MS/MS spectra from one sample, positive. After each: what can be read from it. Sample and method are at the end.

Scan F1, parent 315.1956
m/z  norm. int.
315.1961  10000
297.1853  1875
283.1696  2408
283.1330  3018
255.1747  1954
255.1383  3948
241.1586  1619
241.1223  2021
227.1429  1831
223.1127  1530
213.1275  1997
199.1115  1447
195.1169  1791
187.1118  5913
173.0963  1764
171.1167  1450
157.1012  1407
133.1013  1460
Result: Composition C20H27O3+; not identified further. Retention 10.1 min.
Annotated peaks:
  m/z 133.1013 C10H13+
  m/z 157.1012 C12H13+
  m/z 171.1167 C13H15+
  m/z 173.0963 C12H13O+
  m/z 187.1118 C13H15O+
  m/z 195.1169 C15H15+
  m/z 199.1115 C14H15O+
  m/z 213.1275 C15H17O+
  m/z 227.1429 C16H19O+
  m/z 241.1223 C16H17O2+
  m/z 241.1586 C17H21O+
  m/z 255.1383 C17H19O2+
  m/z 255.1747 C18H23O+
  m/z 283.1696 C19H23O2+
  m/z 297.1853 C20H25O2+
  m/z 315.1961 C20H27O3+ precursor

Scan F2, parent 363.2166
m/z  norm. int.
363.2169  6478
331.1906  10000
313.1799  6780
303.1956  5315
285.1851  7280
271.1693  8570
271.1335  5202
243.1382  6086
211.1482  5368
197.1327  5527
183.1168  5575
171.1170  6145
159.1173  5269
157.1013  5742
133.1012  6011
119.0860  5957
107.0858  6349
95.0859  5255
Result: Ion C21H31O5+, likely [M+H]+ of C21H30O5; structure open. Retention 10.2 min.
Annotated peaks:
  m/z 95.0859 C7H11+
  m/z 107.0858 C8H11+
  m/z 119.0860 C9H11+
  m/z 133.1012 C10H13+
  m/z 157.1013 C12H13+
  m/z 159.1173 C12H15+
  m/z 171.1170 C13H15+
  m/z 183.1168 C14H15+
  m/z 197.1327 C15H17+
  m/z 211.1482 C16H19+
  m/z 243.1382 C16H19O2+
  m/z 271.1693 C18H23O2+
  m/z 285.1851 C19H25O2+
  m/z 303.1956 C19H27O3+
  m/z 313.1799 C20H25O3+
  m/z 331.1906 C20H27O4+
  m/z 363.2169 C21H31O5+ precursor

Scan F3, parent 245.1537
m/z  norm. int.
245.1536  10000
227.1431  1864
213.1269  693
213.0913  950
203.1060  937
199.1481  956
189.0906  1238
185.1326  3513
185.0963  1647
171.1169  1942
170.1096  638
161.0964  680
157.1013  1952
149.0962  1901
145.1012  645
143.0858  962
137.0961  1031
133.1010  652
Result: Composition C16H21O2+; not identified further. Retention 10.2 min.
Annotated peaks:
  m/z 133.1010 C10H13+
  m/z 137.0961 C9H13O+
  m/z 143.0858 C11H11+
  m/z 145.1012 C11H13+
  m/z 149.0962 C10H13O+
  m/z 157.1013 C12H13+
  m/z 161.0964 C11H13O+
  m/z 170.1096 C13H14+•
  m/z 171.1169 C13H15+
  m/z 185.0963 C13H13O+
  m/z 185.1326 C14H17+
  m/z 199.1481 C15H19+
  m/z 227.1431 C16H19O+
  m/z 245.1536 C16H21O2+ precursor

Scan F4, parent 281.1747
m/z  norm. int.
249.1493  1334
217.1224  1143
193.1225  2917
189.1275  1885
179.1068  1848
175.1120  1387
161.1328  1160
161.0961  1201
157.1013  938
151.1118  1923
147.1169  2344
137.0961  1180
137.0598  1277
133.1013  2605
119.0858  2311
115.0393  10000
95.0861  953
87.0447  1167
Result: Composition C16H25O4+; not identified further. Retention 10.3 min.
Annotated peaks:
  m/z 87.0447 C4H7O2+
  m/z 95.0861 C7H11+
  m/z 115.0393 C5H7O3+
  m/z 119.0858 C9H11+
  m/z 133.1013 C10H13+
  m/z 137.0598 C8H9O2+
  m/z 137.0961 C9H13O+
  m/z 147.1169 C11H15+
  m/z 151.1118 C10H15O+
  m/z 161.0961 C11H13O+
  m/z 161.1328 C12H17+
  m/z 175.1120 C12H15O+
  m/z 179.1068 C11H15O2+
  m/z 189.1275 C13H17O+
  m/z 193.1225 C12H17O2+
  m/z 217.1224 C14H17O2+
  m/z 249.1493 C15H21O3+

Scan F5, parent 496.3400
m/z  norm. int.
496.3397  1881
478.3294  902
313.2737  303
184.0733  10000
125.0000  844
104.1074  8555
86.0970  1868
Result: [M+H]+ of LPC 16:0, C24H50NO7P (rule-based lipid annotation). Retention 10.3 min.
Annotated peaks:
  m/z 86.0970 C5H12N+
  m/z 104.1074 C5H14NO+
  m/z 125.0000 C2H6O4P+
  m/z 184.0733 C5H15NO4P+
  m/z 478.3294 C24H49NO6P+
  m/z 496.3397 C24H51NO7P+ precursor

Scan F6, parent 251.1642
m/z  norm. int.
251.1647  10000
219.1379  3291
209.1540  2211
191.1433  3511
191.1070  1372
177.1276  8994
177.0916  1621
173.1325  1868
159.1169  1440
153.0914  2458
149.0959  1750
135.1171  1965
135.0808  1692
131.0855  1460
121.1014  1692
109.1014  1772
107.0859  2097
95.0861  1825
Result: Composition C15H23O3+; not identified further. Retention 10.3 min.
Annotated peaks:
  m/z 95.0861 C7H11+
  m/z 107.0859 C8H11+
  m/z 109.1014 C8H13+
  m/z 121.1014 C9H13+
  m/z 131.0855 C10H11+
  m/z 135.0808 C9H11O+
  m/z 135.1171 C10H15+
  m/z 149.0959 C10H13O+
  m/z 153.0914 C9H13O2+
  m/z 159.1169 C12H15+
  m/z 173.1325 C13H17+
  m/z 177.0916 C11H13O2+
  m/z 177.1276 C12H17O+
  m/z 191.1070 C12H15O2+
  m/z 191.1433 C13H19O+
  m/z 209.1540 C13H21O2+
  m/z 219.1379 C14H19O2+
  m/z 251.1647 C15H23O3+ precursor

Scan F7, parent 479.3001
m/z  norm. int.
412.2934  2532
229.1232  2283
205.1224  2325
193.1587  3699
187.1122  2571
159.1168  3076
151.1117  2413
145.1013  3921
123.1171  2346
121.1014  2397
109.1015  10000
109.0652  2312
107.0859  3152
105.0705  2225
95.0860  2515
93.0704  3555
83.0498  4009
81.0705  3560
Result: Composition C27H43O7+; not identified further. Retention 10.3 min.
Annotated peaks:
  m/z 81.0705 C6H9+
  m/z 83.0498 C5H7O+
  m/z 93.0704 C7H9+
  m/z 95.0860 C7H11+
  m/z 105.0705 C8H9+
  m/z 107.0859 C8H11+
  m/z 109.0652 C7H9O+
  m/z 109.1015 C8H13+
  m/z 121.1014 C9H13+
  m/z 123.1171 C9H15+
  m/z 145.1013 C11H13+
  m/z 151.1117 C10H15O+
  m/z 159.1168 C12H15+
  m/z 187.1122 C13H15O+
  m/z 193.1587 C13H21O+
  m/z 205.1224 C13H17O2+
  m/z 229.1232 C15H17O2+

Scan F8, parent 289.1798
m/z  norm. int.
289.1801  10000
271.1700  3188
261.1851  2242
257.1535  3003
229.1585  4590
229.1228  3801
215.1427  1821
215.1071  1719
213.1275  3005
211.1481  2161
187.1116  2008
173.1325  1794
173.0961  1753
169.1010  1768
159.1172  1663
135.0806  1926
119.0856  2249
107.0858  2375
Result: Composition C18H25O3+; not identified further. Retention 10.3 min.
Annotated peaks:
  m/z 107.0858 C8H11+
  m/z 119.0856 C9H11+
  m/z 135.0806 C9H11O+
  m/z 159.1172 C12H15+
  m/z 169.1010 C13H13+
  m/z 173.0961 C12H13O+
  m/z 173.1325 C13H17+
  m/z 187.1116 C13H15O+
  m/z 211.1481 C16H19+
  m/z 213.1275 C15H17O+
  m/z 215.1071 C14H15O2+
  m/z 229.1228 C15H17O2+
  m/z 229.1585 C16H21O+
  m/z 257.1535 C17H21O2+
  m/z 261.1851 C17H25O2+
  m/z 271.1700 C18H23O2+
  m/z 289.1801 C18H25O3+ precursor

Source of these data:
Source given for the study: environmental samples
MS platform: Q Exactive
Study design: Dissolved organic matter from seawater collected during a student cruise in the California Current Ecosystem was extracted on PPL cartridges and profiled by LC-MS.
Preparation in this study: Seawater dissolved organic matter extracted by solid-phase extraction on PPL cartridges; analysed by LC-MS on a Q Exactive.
Extract: solid-phase extraction, PPL cartridge
Setting: California Current Ecosystem, open ocean
Material: seawater dissolved organic matter
Study: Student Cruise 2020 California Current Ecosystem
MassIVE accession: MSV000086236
